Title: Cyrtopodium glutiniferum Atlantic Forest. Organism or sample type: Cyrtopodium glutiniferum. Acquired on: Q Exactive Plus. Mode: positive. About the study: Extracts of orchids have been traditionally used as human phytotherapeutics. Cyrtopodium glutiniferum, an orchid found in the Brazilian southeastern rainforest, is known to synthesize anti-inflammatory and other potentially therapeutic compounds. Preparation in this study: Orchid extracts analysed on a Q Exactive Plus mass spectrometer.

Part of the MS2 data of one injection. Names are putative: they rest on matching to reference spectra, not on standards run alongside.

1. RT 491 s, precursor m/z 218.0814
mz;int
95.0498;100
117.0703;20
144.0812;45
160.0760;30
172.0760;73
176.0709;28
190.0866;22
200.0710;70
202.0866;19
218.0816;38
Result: Fragment formulas: 172.0760 C11H10NO+, 95.0498 C6H7O+. Composition C12H12NO3+; not identified further.

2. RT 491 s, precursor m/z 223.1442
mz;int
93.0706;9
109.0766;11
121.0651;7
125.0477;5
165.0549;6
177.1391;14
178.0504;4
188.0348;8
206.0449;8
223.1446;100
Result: Peaks explained: 177.1391 C11H17N2+, 121.0651 C8H9O+, 109.0766 C6H9N2+, 93.0706 C7H9+. Composition C12H19N2O2+; not identified further.

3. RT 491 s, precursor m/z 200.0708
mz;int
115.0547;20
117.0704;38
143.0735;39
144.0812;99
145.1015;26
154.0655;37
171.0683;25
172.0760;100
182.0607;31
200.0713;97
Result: Composition C12H10NO2+; not identified further.

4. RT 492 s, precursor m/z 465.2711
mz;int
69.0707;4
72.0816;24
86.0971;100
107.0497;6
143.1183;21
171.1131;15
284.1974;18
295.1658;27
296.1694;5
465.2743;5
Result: Main product ions: 295.1658 C15H23N2O4+, 86.0971 C5H12N+. Ion C23H37N4O6+, likely [M+H]+ of C23H36N4O6; structure open. Likely class: Polypeptides.

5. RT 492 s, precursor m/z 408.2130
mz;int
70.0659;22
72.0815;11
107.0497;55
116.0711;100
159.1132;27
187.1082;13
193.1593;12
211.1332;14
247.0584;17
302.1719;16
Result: Ion C20H30N3O6+, likely [M+H]+ of C20H29N3O6; structure open. Likely class: Carboxylic acids and derivatives.

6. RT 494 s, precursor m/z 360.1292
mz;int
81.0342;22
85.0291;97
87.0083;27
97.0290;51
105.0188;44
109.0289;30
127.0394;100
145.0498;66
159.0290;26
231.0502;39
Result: Composition C15H22NO9+; not identified further.

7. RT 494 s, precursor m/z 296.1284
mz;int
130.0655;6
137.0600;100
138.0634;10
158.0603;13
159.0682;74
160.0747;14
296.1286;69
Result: Ion C18H18NO3+, likely [M+H]+ of C18H17NO3; structure open.

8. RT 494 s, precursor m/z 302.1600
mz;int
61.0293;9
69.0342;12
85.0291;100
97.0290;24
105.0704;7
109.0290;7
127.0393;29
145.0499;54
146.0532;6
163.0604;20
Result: Fragments: 145.0499 C6H9O4+, 85.0291 C4H5O2+. C14H20O6, seen as [M+NH4]+. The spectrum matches Phenylethyl 2-Glucoside, OCC1OC(OCCc2ccccc2)C(O)C(O)C1O (MSI level 2). Stereochemistry is not determined. Class: Organic oxygen compounds / Organooxygen compounds.

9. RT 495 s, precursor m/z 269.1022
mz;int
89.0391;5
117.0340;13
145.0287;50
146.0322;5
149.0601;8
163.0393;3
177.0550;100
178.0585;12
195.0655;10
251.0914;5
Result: Ion C13H17O6+, likely [M+H]+ of C13H16O6; structure open. Likely class: Cinnamic acids and derivatives.
Structure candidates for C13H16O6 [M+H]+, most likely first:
- COc1cc(C=CC(=O)O)ccc1OCC(O)CO 14%
- something else 86%

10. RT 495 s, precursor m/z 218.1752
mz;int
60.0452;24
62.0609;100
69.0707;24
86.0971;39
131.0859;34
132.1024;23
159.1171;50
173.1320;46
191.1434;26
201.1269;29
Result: Ion C11H24NO3+, likely [M+H]+ of C11H23NO3; structure open.

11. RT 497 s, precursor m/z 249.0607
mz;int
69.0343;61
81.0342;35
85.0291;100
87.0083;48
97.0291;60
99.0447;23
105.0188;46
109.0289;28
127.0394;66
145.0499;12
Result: Peaks explained: 127.0394 C6H7O3+, 85.0291 C4H5O2+, 69.0343 C4H5O+. Composition C9H13O8+; not identified further.
Structure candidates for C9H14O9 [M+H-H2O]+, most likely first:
- O=C(O)CC(=O)OCC1OC(O)C(O)C(O)C1O 33%
- O=CC(O)C(O)C(O)C(O)COC(=O)CC(=O)O 4%
- something else 63%

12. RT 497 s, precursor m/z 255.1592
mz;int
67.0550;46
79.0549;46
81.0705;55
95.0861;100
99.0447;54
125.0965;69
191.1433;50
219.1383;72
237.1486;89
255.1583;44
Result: Assigned ions: 237.1486 C14H21O3+, 219.1383 C14H19O2+, 125.0965 C8H13O+, 99.0447 C5H7O2+, 95.0861 C7H11+, 81.0705 C6H9+. Composition C14H23O4+; not identified further.

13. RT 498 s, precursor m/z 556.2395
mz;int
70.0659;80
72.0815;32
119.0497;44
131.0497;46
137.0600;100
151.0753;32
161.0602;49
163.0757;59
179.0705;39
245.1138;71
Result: Fragments: 163.0757 C10H11O2+, 161.0602 C10H9O2+, 137.0600 C8H9O2+. Composition C26H38NO12+; not identified further.

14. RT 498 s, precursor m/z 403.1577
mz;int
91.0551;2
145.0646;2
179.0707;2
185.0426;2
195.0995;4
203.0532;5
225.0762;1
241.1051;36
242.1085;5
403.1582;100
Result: Ion C16H28NaO10+, likely [M+Na]+ of C16H28O10; structure open.

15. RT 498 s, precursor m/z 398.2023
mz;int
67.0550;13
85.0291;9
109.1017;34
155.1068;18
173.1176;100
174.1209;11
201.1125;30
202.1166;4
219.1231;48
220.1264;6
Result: Ion C16H32NO10+, likely [M+NH4]+ of C16H28O10; structure open.

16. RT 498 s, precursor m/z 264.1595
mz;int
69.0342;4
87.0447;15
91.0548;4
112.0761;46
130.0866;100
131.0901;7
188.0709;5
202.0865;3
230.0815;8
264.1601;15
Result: Peaks explained: 130.0866 C6H12NO2+, 112.0761 C6H10NO+. Composition C15H22NO3+; not identified further.

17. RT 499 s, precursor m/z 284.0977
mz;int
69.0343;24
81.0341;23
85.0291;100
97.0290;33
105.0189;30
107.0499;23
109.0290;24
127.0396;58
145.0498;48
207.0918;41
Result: Fragments: 145.0498 C6H9O4+, 127.0396 C6H7O3+, 97.0290 C5H5O2+, 85.0291 C4H5O2+. Composition C9H18NO9+; not identified further.

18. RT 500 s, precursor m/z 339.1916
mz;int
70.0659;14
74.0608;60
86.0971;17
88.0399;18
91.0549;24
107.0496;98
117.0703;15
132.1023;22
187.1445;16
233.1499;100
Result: Ion C17H27N2O5+, likely [M+H]+ of C17H26N2O5; structure open. Likely class: Carboxylic acids and derivatives.

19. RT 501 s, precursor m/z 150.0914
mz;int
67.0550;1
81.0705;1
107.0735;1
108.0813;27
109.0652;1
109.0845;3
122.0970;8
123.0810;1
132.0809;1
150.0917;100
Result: Composition C9H12NO+; not identified further.

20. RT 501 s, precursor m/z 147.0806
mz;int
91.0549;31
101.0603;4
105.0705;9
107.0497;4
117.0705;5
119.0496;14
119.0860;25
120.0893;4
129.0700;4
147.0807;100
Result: Composition C10H11O+; not identified further. Likely class: Benzene and substituted derivatives.

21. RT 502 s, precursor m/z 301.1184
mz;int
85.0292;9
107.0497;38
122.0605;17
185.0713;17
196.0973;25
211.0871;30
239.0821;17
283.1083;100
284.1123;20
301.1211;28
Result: Fragments: 283.1083 C16H15N2O3+, 211.0871 C13H11N2O+, 107.0497 C7H7O+. Ion C16H17N2O4+, likely [M+H]+ of C16H16N2O4; structure open. Likely class: Harmala alkaloids.
Structure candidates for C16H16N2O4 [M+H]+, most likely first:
- 3,4,5-trihydroxy-1-(9H-pyrido[3,4-b]indol-1-yl)pentan-1-one, O=C(CC(O)C(O)CO)c1nccc2c1[nH]c1ccccc12 55%
- 3,4,5-trihydroxy-2-(9H-pyrido[3,4-b]indol-1-yl)pentanal, O=CC(c1nccc2c1[nH]c1ccccc12)C(O)C(O)CO 3%
- something else 42%

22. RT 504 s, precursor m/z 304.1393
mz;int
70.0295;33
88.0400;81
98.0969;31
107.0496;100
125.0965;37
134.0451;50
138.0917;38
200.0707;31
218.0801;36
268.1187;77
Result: Composition C13H22NO7+; not identified further. Likely class: Carboxylic acids and derivatives.

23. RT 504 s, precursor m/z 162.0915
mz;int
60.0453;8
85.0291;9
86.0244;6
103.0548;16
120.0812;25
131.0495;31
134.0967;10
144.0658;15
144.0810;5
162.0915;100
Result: Fragment formulas: 144.0810 C10H10N+, 134.0967 C9H12N+, 131.0495 C9H7O+, 120.0812 C8H10N+, 103.0548 C8H7+, 60.0453 C2H6NO+. Composition C10H12NO+; not identified further.

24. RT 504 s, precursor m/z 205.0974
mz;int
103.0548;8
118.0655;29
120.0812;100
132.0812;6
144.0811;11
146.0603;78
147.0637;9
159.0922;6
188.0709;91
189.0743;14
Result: Composition C11H13N2O2+; not identified further.

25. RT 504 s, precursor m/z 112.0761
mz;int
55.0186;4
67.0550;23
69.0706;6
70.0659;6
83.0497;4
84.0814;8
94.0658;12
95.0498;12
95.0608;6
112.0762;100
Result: Assigned ions: 95.0498 C6H7O+, 94.0658 C6H8N+, 84.0814 C5H10N+, 67.0550 C5H7+. Composition C6H10NO+; not identified further.
Structure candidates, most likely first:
- vigabatrin, C=CC(N)CCC(=O)O as [M+H-H2O]+ 29%
- 1,3,4,5-tetrahydroazepin-2-one, O=C1CCCC=CN1 as [M+H]+ 10%
- 3-methyl-2,5-dihydro-1H-pyridin-6-one, CC1=CCC(=O)NC1 as [M+H]+ 4%
- something else 57%

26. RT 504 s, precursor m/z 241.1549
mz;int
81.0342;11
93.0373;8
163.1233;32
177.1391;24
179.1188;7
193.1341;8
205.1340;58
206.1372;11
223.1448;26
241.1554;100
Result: Peaks explained: 223.1448 C12H19N2O2+, 205.1340 C12H17N2O+, 177.1391 C11H17N2+, 163.1233 C10H15N2+. Ion C12H21N2O3+, likely [M+H]+ of C12H20N2O3; structure open. Likely class: Diazines.
Structure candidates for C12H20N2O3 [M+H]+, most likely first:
- 4-(5-butylpyrazin-2-yl)butane-1,2,3-triol, CCCCc1cnc(CC(O)C(O)CO)cn1 21%
- 4-(6-butylpyrazin-2-yl)butane-1,2,3-triol, CCCCc1cncc(CC(O)C(O)CO)n1 11%
- something else 68%

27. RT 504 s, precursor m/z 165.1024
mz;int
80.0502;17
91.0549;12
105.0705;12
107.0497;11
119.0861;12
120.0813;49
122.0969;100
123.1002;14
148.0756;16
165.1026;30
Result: Ion C9H13N2O+, likely [M+H]+ of C9H12N2O; structure open.

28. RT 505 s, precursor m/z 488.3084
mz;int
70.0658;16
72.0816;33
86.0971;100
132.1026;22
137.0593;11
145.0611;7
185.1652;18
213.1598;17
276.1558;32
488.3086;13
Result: Ion C22H42N5O7+, likely [M+H]+ of C22H41N5O7; structure open. Likely class: Polypeptides.

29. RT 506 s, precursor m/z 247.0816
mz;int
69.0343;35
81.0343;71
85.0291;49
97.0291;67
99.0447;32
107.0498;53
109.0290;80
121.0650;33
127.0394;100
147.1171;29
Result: Composition C10H15O7+; not identified further.

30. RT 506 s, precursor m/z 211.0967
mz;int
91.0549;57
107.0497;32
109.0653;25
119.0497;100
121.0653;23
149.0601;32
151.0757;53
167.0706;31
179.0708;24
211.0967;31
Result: Composition C11H15O4+; not identified further.

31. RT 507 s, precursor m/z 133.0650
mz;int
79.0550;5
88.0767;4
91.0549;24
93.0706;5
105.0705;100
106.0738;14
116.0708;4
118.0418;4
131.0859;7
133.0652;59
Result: Composition C9H9O+; not identified further.

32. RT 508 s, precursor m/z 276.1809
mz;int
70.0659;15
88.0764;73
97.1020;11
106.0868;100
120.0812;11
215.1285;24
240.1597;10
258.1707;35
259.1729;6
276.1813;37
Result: Ion C13H26NO5+, likely [M+H]+ of C13H25NO5; structure open.
Structure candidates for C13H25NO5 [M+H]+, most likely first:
- O=C(O)CCCCCCCC(=O)OCCNCCO (in silico) 19%
- O=C(O)CCCCCCCC(=O)N(CCO)CCO (in silico) 5%
- something else 76%

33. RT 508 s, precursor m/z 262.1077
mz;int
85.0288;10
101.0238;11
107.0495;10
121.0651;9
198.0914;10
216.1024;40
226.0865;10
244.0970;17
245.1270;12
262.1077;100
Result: Ion C14H16NO4+, likely [M+H]+ of C14H15NO4; structure open.

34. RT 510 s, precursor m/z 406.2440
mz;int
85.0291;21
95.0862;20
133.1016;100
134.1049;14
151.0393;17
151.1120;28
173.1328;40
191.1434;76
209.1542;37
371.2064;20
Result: Peaks explained: 209.1542 C13H21O2+, 191.1434 C13H19O+, 173.1328 C13H17+, 151.1120 C10H15O+, 133.1016 C10H13+, 85.0291 C4H5O2+. Ion C19H36NO8+, likely [M+NH4]+ of C19H32O8; structure open. Likely class: Prenol lipids.
Structure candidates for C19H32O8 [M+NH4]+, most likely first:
- CC(=O)CCC1=C(C)C(OC2OC(CO)C(O)C(O)C2O)C(O)CC1(C)C 6%
- Icariside B8, CC(=O)CCC1=C(C)C(O)C(OC2OC(CO)C(O)C(O)C2O)CC1(C)C 6%
- CC(=O)CCC1C(C)=CC(OC2OC(CO)C(O)C(O)C2O)C(O)C1(C)C 3%
- something else 85%

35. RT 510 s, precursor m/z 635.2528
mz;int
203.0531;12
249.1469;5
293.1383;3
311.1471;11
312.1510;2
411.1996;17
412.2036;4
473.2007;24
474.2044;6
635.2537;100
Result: Ion C26H44NaO16+, likely [M+Na]+ of C26H44O16; structure open.
Structure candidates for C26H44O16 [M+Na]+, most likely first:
- CC(CC=CCC(C)C(CC(=O)O)OC1OC(CO)C(O)C(O)C1O)C(CC(=O)O)OC1OC(CO)C(O)C(O)C1O 19%
- something else 81%

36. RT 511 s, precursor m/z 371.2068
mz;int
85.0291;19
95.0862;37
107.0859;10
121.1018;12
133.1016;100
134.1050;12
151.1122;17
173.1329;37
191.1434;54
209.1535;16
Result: Peaks explained: 191.1434 C13H19O+, 173.1329 C13H17+, 151.1122 C10H15O+, 133.1016 C10H13+, 95.0862 C7H11+, 85.0291 C4H5O2+. Composition C19H31O7+; not identified further. Likely class: Prenol lipids.

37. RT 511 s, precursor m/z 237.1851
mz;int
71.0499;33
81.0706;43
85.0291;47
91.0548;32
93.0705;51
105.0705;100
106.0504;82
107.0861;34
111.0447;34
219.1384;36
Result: Ion C15H25O2+, likely [M+H]+ of C15H24O2; structure open.

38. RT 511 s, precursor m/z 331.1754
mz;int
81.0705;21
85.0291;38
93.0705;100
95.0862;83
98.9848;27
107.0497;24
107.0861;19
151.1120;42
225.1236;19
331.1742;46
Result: Composition C16H27O7+; not identified further.
